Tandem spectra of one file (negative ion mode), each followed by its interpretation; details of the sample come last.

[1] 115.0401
115.040:999[precursor] 71.050:364[C4H7O- (CO2 lost)] 71.013:187[C3H3O2- (C2H4O lost)] 69.034:178[C4H5O- (CH2O2 lost)] 113.025:34 99.009:6
Annotation: The ion is C5H7O3-. Estimated probability 1.00. Eluted at 481 s.

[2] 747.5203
281.249:999[C18H33O2-] 255.233:495[C16H31O2-] 152.996:98[C3H6O5P-] 171.007:47[C3H8O6P-] 78.959:36 66.942:20 227.033:16 253.217:15
Annotation: Lipid: PG 16:0_18:1 (C40H77O10P, [M-H]-). Eluted at 492 s.

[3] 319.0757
164.072:999[C9H10NO2-] 57.975:895[CNS-] 118.066:440[C8H8N-] 147.045:391[C9H7O2-] 141.013:258[C5H5N2OS-] 199.088:254[C12H11N2O-] 187.088:204[C11H11N2O-] 130.033:192[C5H8NOS-] 96.045:188[C5H6NO-] 156.013:175[C6H6NO2S-]
Annotation: Ion C15H15N2O4S-, likely [M-H]- of C15H16N2O4S; structure open. Class: Carboxylic acids and derivatives. Estimated probability 0.99. Eluted at 527 s.

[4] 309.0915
164.072:999[C9H10NO2-] 127.051:843[C5H7N2O2-] 263.104:619[C13H15N2O4- (CH2S lost)] 118.066:523[C8H8N-] 99.056:439[C4H7N2O-] 109.041:380[C5H5N2O-] 275.104:259[C14H15N2O4- (H2S lost)] 147.045:247[C9H7O2-] 190.051:210[C10H8NO3-] 187.088:135[C11H11N2O-]
Annotation: Ion C14H17N2O4S-, likely [M-H]- of C14H18N2O4S; structure open. Class: Carboxylic acids and derivatives. Estimated probability 0.99. Eluted at 548 s.
Chance of each structure for C14H18N2O4S [M-H]-: CC(=O)NC(CS)C(=O)NC(Cc1ccccc1)C(=O)O (in silico), p=15%; other, p=85%

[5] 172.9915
172.992:999[precursor] 79.957:47 109.030:14[C6H5O2- (O2S lost)] 111.082:10 59.013:9[C2H3O2-] 93.034:6[C6H5O- (SO3 lost)]
Annotation: Ion C6H5O4S-, likely [M-H]- of C6H6O4S; structure open. Class: Benzene and substituted derivatives. Estimated probability 1.00. Eluted at 550 s.
Chance of each structure for C6H6O4S [M-H]-: Phenolsulfonic acid, O=S(=O)(O)c1ccc(O)cc1, p=30%; O-phenolsulfonic acid, O=S(=O)(O)c1ccccc1O, p=21%; m-Phenolsulfonic acid, O=S(=O)(O)c1cccc(O)c1, p=10%; other, p=39%

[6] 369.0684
192.049:999[C10H10NOS-] 74.007:677[C2H4NS-] 171.060:78[C7H11N2OS-] 351.290:24 311.166:15 78.959:13 366.226:13 99.009:10
Annotation: [M+Cl]- of C16H18N2O4S: Penicillin G, CC1(C)SC2C(NC(=O)Cc3ccccc3)C(=O)N2C1C(=O)O, or an isomer much like it. Estimated probability 0.93. Eluted at 560 s.
Chance of each structure for C16H18N2O4S [M+Cl]-: Penicillin G, CC1(C)SC2C(NC(=O)Cc3ccccc3)C(=O)N2C1C(=O)O, p=93%; other, p=7%

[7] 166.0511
138.056:999[C7H8NO2- (CO lost)] 166.051:772[precursor] 108.046:401[C6H6NO- (C2H2O2 lost)] 136.041:178[C7H6NO2- (CH2O lost)] 164.036:34 120.046:16[C7H6NO- (CH2O2 lost)] 122.033:16
Annotation: Pyridoxal, C8H9NO3, [M-H]-, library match (level 2). SMILES Cc1ncc(CO)c(C=O)c1O. (Organoheterocyclic compounds / Pyridines and derivatives). Eluted at 561 s.

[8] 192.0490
74.007:999[C2H4NS-] 71.991:42[C2H2NS-] 192.049:17[precursor] 117.035:12
Annotation: Ion C10H10NOS-, likely [M-H]- of C10H11NOS; structure open. Estimated probability 0.97. Eluted at 562 s.
Chance of each structure for C10H11NOS [M-H]-: N-ethanethioyl-2-phenylacetamide, CC(=S)NC(=O)Cc1ccccc1, p=20%; O=C(Cc1ccccc1)NC=CS (in silico), p=10%; other, p=70%

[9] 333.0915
74.007:999[C2H4NS-] 192.049:329[C10H10NOS-] 171.060:32[C7H11N2OS-] 71.991:29[C2H2NS-] 117.035:12[C8H5O-] 158.061:11[C10H8NO-]
Annotation: Putatively Penicillin G (C16H18N2O4S, [M-H]-): c1ccc(CC(=O)NC2C(=O)N3C2SC(C)(C)C3C(=O)O)cc1. Eluted at 562 s.

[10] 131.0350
87.045:999[C4H7O2- (CO2 lost)] 131.035:456[precursor] 85.066:166 113.025:77[C5H5O3- (H2O lost)] 85.029:39 69.034:14 113.061:14 75.008:13 59.013:11 71.050:10
Annotation: The ion is C5H7O4-. Estimated probability 1.00. Eluted at 563 s.

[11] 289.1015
74.007:999[C2H4NS-] 171.060:419[C7H11N2OS-] 192.049:225[C10H10NOS- (C5H7NO lost)] 71.991:32 128.054:31 158.061:17
Annotation: Ion C15H17N2O2S-, likely [M-H]- of C15H18N2O2S; structure open. Estimated probability 0.99. Eluted at 565 s.
Chance of each structure for C15H18N2O2S [M-H]-: CC1(C)CN2C(=O)C(NC(=O)Cc3ccccc3)C2S1 (in silico), p=20%; other, p=80%

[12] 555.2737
152.996:999[C3H6O5P-] 283.243:926[C21H31-] 327.233:922[C22H31O2-] 59.013:450[C2H3O2-] 245.043:339[C6H14O8P-] 78.959:323[O3P-] 171.007:245[C3H8O6P-] 229.196:241[C17H25-] 135.118:102[C10H15-] 227.033:99[C6H12O7P-]
Annotation: lysophosphatidylglycerol; LPG 22:6; C28H45O9P; [M-H]-. Eluted at 572 s.

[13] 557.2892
329.249:999[C22H33O2-] 152.996:249[C3H6O5P-] 285.260:101[C21H33-] 78.959:73[O3P-] 59.013:56[C2H3O2-] 245.043:55[C6H14O8P-] 171.007:54[C3H8O6P-] 231.212:24 311.239:22 83.050:16
Annotation: [M-H]- of LPG 22:5, C28H47O9P (rule-based lipid annotation). The chain is known only by its carbons and double bonds. Eluted at 575 s.

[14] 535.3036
307.265:999[C20H35O2-] 152.996:82[C3H6O5P-] 78.959:20 245.043:14 171.006:11
Annotation: lysophosphatidylglycerol; LPG 20:2; C26H49O9P; [M-H]-. Eluted at 576 s.

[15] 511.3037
283.266:999 281.249:215[C18H33O2-] 282.252:183 152.996:136[C3H6O5P-] 78.959:31 245.043:25 171.007:18 227.033:17 155.000:12 179.035:11
Annotation: Level 3: LPG 18:0 | C24H49O9P | [M-H]-. Eluted at 578 s.

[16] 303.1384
130.087:999[C6H12NO2-] 303.139:180[precursor] 172.044:154[C7H10NO2S-] 211.145:142[C11H19N2O2- (C2H4O2S lost)] 98.061:107[C5H8NO-] 169.135:101[C9H17N2O-] 261.128:66[C11H21N2O3S- (C2H2O lost)] 217.138:43[C10H21N2OS- (C3H2O3 lost)] 58.029:42[C2H4NO-] 128.108:32
Annotation: Ion C13H23N2O4S-, likely [M-H]- of C13H24N2O4S; structure open. Estimated probability 1.00. Eluted at 582 s.
Chance of each structure for C13H24N2O4S [M-H]-: N-acetyl-methionyl-isoleucine, CCC(C)C(NC(=O)C(CCSC)NC(C)=O)C(=O)O, p=15%; N-acetyl-methionyl-leucine, CSCCC(NC(C)=O)C(=O)NC(CC(C)C)C(=O)O, p=11%; other, p=74%

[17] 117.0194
59.013:999[C2H3O2- (C2H2O2 lost)] 73.029:977[C3H5O2- (CO2 lost)] 99.926:572 117.019:249[precursor] 71.050:166 99.009:89[C4H3O3- (H2O lost)]
Annotation: The ion is C4H5O4-. Estimated probability 1.00. Eluted at 583 s.

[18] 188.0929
188.093:999[precursor] 144.103:276[C7H14NO2- (CO2 lost)] 116.072:193[C5H10NO2- (C3H4O2 lost)] 100.077:108[C5H10NO- (C3H4O3 lost)] 126.093:26[C7H12NO- (CH2O3 lost)] 126.101:16 130.023:14 129.020:14 158.082:13 142.088:13[C7H12NO2- (CH2O2 lost)]
Annotation: Neutral formula C8H15NO4 ([M-H]-); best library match N-Lactoyl-valine (N-Lac-Val), SMILES CC(O)C(O)=NC(C(=O)O)C(C)C. Eluted at 583 s.

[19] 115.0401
115.040:999[precursor] 71.050:362[C4H7O- (CO2 lost)] 69.034:206[C4H5O- (CH2O2 lost)] 71.013:128[C3H3O2- (C2H4O lost)] 97.030:38[C5H5O2- (H2O lost)] 113.024:31 55.018:5
Annotation: The ion is C5H7O3-. Estimated probability 1.00. Eluted at 584 s.

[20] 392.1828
164.072:999[C9H10NO2-] 196.109:449[C9H14N3O2-] 276.172:430[C15H22N3O2-] 362.173:385[C18H24N3O5- (CH2O lost)] 172.109:365[C7H14N3O2-] 263.140:149[C14H19N2O3-] 219.150:145[C13H19N2O-] 318.183:128[C17H24N3O3- (C2H2O3 lost)] 147.045:125[C9H7O2-] 214.120:93[C9H16N3O3-]
Annotation: Ion C19H26N3O6-, likely [M-H]- of C19H27N3O6; structure open. Class: Polypeptides. Estimated probability 1.00. Eluted at 585 s.
Chance of each structure for C19H27N3O6 [M-H]-: CC(=O)NC(CO)C(=O)NC(C(=O)NC(Cc1ccccc1)C(=O)O)C(C)C (in silico), p=23%; other, p=77%

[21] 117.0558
59.013:999[C2H3O2- (C3H6O lost)] 73.029:467[C3H5O2- (C2H4O lost)] 117.056:453[precursor] 99.926:197 71.050:66[C4H7O- (CH2O2 lost)] 99.009:38
Annotation: The ion is C5H9O3-. Estimated probability 1.00. Eluted at 587 s.

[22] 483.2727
255.233:999[C16H31O2-] 152.996:87[C3H6O5P-] 78.959:19 245.043:17 227.033:12 171.007:12 253.217:11
Annotation: Level 3: LPG 16:0 | C22H45O9P | [M-H]-. Eluted at 587 s.

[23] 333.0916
255.114:999[C15H15N2O2- (CH2O2S lost)] 149.036:156[C7H5N2O2-] 211.124:100[C14H15N2-] 171.060:82[C7H11N2OS-] 137.072:81[C7H9N2O-] 91.055:79[C7H7-] 171.093:76[C11H11N2-] 74.007:36 122.049:34 227.119:23
Annotation: Ion C16H17N2O4S-, likely [M-H]- of C16H18N2O4S; structure open. Estimated probability 0.97. Eluted at 592 s.
Chance of each structure for C16H18N2O4S [M-H]-: benzylpenicillenic acid, CC(C)(S)C(NC=C1N=C(Cc2ccccc2)OC1=O)C(=O)O, p=35%; Penicillin G, CC1(C)SC2C(NC(=O)Cc3ccccc3)C(=O)N2C1C(=O)O, p=19%; benzylpenillic acid, CC1(C)SC2C(C(=O)O)N=C(Cc3ccccc3)N2C1C(=O)O, p=6%; CC1(C)SC(C2N=C(Cc3ccccc3)OC2=O)NC1C(=O)O, p=4%; other, p=36%

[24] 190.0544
148.044:999[C5H10NO2S- (C2H2O lost)] 142.051:730[C6H8NO3- (CH4S lost)] 190.055:388[precursor] 98.061:236[C5H8NO- (C2H4O2S lost)] 84.045:186[C4H6NO-] 112.041:80[C5H6NO2- (C2H6OS lost)] 100.040:18[C4H6NO2- (C3H6OS lost)] 146.065:12[C6H12NOS- (CO2 lost)] 114.020:10 71.050:10
Annotation: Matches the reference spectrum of N-acetyl-dl-methionine. Formula C7H13NO3S, ion [M-H]-, structure OC(C)=NC(CCSC)C(=O)O. Class: Organic acids and derivatives > Carboxylic acids and derivatives. Eluted at 596 s.

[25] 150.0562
150.056:999[precursor] 122.061:245[C7H8NO- (CO lost)] 121.053:55[C7H7NO-•] 92.928:22 107.038:21 110.061:11 135.033:10 133.016:7 105.955:5 98.899:5
Annotation: The ion is C8H8NO2-. Estimated probability 1.00. Eluted at 609 s.

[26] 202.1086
202.109:999[precursor] 158.119:311[C8H16NO2- (CO2 lost)] 130.087:270[C6H12NO2- (C3H4O2 lost)] 114.092:46[C6H12NO- (C3H4O3 lost)] 140.108:39[C8H14NO- (CH2O3 lost)] 140.054:21 71.013:13[C3H3O2-] 88.040:12 114.038:9 158.082:9
Annotation: Ion C9H16NO4-, likely [M-H]- of C9H17NO4; structure open. Class: Carboxylic acids and derivatives. Estimated probability 1.00. Eluted at 615 s.
Chance of each structure for C9H17NO4 [M-H]-: N-Lactoyl-leucine (N-Lac-Leu), CC(C)CC(NC(=O)C(C)O)C(=O)O, p=15%; N-Lactoyl-isoleucine (N-Lac-Ile), CCC(C)C(NC(=O)C(C)O)C(=O)O (in silico), p=4%; other, p=81%

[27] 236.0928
88.040:999[C3H6NO2-] 236.093:231[precursor] 91.055:133[C7H7-] 147.045:97[C9H7O2- (C3H7NO2 lost)] 164.072:43[C9H10NO2- (C3H4O2 lost)] 73.029:15[C3H5O2-]
Annotation: [M-H]-, C12H15NO4, CC(O)C(=O)NC(Cc1ccccc1)C(=O)O, N-lactoyl-phenylalanine [level 2]. Eluted at 618 s.

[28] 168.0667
150.056:999[C8H8NO2- (H2O lost)] 122.061:312[C7H8NO- (CH2O2 lost)] 168.067:311[precursor] 166.051:261 138.056:152[C7H8NO2- (CH2O lost)] 108.046:55[C6H6NO- (C2H4O2 lost)] 121.053:36 132.868:18 135.033:17 107.038:15
Annotation: pyridoxine, C8H11NO3, [M-H]-, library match (level 2). SMILES Cc1ncc(CO)c(CO)c1O. Class: Pyridines and derivatives. Eluted at 628 s.

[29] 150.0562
150.056:999[precursor] 122.061:248[C7H8NO- (CO lost)] 121.053:61[C7H7NO-•] 135.033:21 110.061:19 107.038:17 133.016:7 92.928:6 148.041:5
Annotation: The ion is C8H8NO2-. Estimated probability 1.00. Eluted at 631 s.

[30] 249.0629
135.031:999[C5H3N4O-] 249.063:51[precursor] 177.042:26 149.047:25 92.025:24
Annotation: Ion C10H9N4O4-, likely [M-H]- of C10H10N4O4; structure open. Estimated probability 0.99. Eluted at 632 s.

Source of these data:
Sample origin: Mus musculus
Instrument: Thermo Exactive Plus Orbitrap
Material: bone marrow-derived macrophages
Treatment: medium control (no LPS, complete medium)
Genotype: wild type
Time: 9 h
Method: HILIC, negative mode
Sample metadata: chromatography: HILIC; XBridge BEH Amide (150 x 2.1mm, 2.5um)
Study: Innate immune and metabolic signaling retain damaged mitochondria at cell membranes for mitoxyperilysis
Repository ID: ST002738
